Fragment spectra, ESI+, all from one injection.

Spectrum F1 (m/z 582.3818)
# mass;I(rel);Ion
56.050;405;C3H6N+
74.024;559;C2H4NO2+
75.026;233;
102.055;104;C4H8NO2+
107.086;108;C8H11+
149.027;151;C5H9O3S+
166.053;766;C5H12NO3S+
482.363;536;C31H48NO3+
546.361;999;C32H52NO4S+ (loss of 2 H2O)
564.371;245;C32H54NO5S+ (loss of H2O)
Assignment: C32H56NO6S+; most likely C32H55NO6S as [M+H]+. No structure assigned. Likely class: Steroids and steroid derivatives. Eluted at 408 s.

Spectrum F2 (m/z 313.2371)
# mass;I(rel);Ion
55.054;166;C4H7+
69.070;742;C5H9+
81.070;173;C6H9+
83.085;173;C6H11+
93.070;113;C7H9+
95.085;154;C7H11+
107.085;130;C8H11+
163.148;125;C12H19+
245.174;277;C13H25O4+ (loss of C5H8)
313.237;999;C18H33O4+ precursor
Assignment: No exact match. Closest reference: Brassylic acid, O=C(O)CCCCCCCCCCCC(=O)O ([M+H]+ 245.1747), shifted by +68.0626 (+C5H8). That gives C18H32O4 ([M+H]+). The formula is firmer than the structure. Eluted at 409 s.

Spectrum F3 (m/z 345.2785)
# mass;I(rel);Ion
107.085;195;C8H11+
145.101;160;C11H13+
147.117;191;C11H15+
159.116;166;C12H15+
173.132;194;C13H17+
255.210;999;C19H27+ (loss of C4H10O2)
273.221;253;C19H29O+ (loss of C4H8O)
309.257;262;C23H33+ (loss of 2 H2O)
327.267;254;C23H35O+ (loss of H2O)
345.278;222;C23H37O2+ precursor
Assignment: Composition C23H37O2+; not identified further. Likely class: Steroids and steroid derivatives. Eluted at 412 s.

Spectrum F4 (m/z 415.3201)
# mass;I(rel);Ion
81.070;285;C6H9+
93.070;212;C7H9+
95.085;414;C7H11+
105.070;171;C8H9+
107.085;181;C8H11+
109.101;183;C8H13+
119.085;421;C9H11+
121.101;192;C9H13+
161.132;171;C12H17+
415.320;999;C27H43O3+ precursor
Assignment: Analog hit: ChenoDeoxyCholic acid | CC(CCC(=O)O)C1CCC2C3C(O)CC4CC(O)CCC4(C)C3CCC12C | [M+H-2H2O]+ | delta +58.0419 | +C3H6O. Ion formula C27H43O3+. The formula is firmer than the structure. Eluted at 409 s.

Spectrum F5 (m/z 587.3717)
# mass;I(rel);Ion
109.101;166;C8H13+
126.022;154;C2H8NO3S+
143.086;126;C11H11+
145.101;122;C11H13+
159.117;121;C12H15+
253.195;247;C19H25+
335.273;165;
516.313;999;C30H46NO4S+ (loss of H9NO3)
534.324;335;C30H48NO5S+ (loss of 2 H2O + NH3)
552.333;118;C30H50NO6S+ (loss of H2O + NH3)
Assignment: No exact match. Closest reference: Taurocholic acid, CC(CCC(=O)NCCS(=O)(=O)O)C1CCC2C3C(O)CC4CC(O)CCC4(C)C3CC(O)C12C ([M+NH4]+ 533.3255), shifted by +54.0470 (+C4H6). Likely C30H51NO7S, observed as [M+NH4]+. The formula is firmer than the structure. Eluted at 414 s.

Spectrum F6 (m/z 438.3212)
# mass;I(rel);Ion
81.070;64;C6H9+
115.075;63;
119.086;70;C9H11+
145.101;56;C11H13+
159.117;78;C12H15+
335.236;111;C24H31O+
353.246;112;
367.262;90;C25H35O2+ (loss of H9NO3)
385.272;999;C25H37O3+ (loss of 2 H2O + NH3)
438.321;96;C25H44NO5+ precursor
Assignment: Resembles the [M+NH4]+ spectrum of 3-Dehydrocholic acid (CC(CCC(=O)O)C1CCC2C3C(O)CC4CC(=O)CCC4(C)C3CC(O)C12C, m/z 424.3057); the precursor differs by +CH2. Ion C25H44NO5+, neutral C25H40O5. Probably one more CH2 (methylated form or homolog); the site is not known. The link is tentative. Eluted at 413 s.

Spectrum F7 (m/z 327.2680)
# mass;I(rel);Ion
81.070;147;C6H9+
93.070;120;C7H9+
105.070;119;C8H9+
145.101;146;C11H13+
147.117;178;C11H15+
159.117;140;C12H15+
173.132;141;C13H17+
255.210;999;C19H27+ (loss of C4H8O)
309.257;243;C23H33+ (loss of H2O)
327.268;330;C23H35O+ precursor
Assignment: Composition C23H35O+; not identified further. Likely class: Steroids and steroid derivatives. Co-elutes with F3, which gives this ion as a fragment: possibly formed in the source. Eluted at 413 s.

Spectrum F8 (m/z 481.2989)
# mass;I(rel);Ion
81.070;714;C6H9+
93.070;436;C7H9+
95.085;999;C7H11+
105.070;573;C8H9+
109.101;522;C8H13+
119.086;450;C9H11+
145.101;443;C11H13+
159.117;598;C12H15+
383.330;564;C27H43O+ (loss of H2O4S)
463.286;991;C27H43O4S+ (loss of H2O)
Assignment: C27H45O5S+; most likely C27H48O7S as [M+H-2H2O]+. No structure assigned. Likely class: Steroids and steroid derivatives. Eluted at 412 s.
Candidates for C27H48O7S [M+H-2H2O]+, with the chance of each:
- 10% CC(CCCC(C)C1CCC2C3C(O)CC4CC(O)CCC4(C)C3CC(O)C12C)COS(=O)(=O)O (in silico)
- 90% not listed

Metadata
Sample origin: Mus musculus
Instrument: Q Exactive
Material: blood serum
Extract: 70% methanol
Project: BAAT knockout mouse metabolome
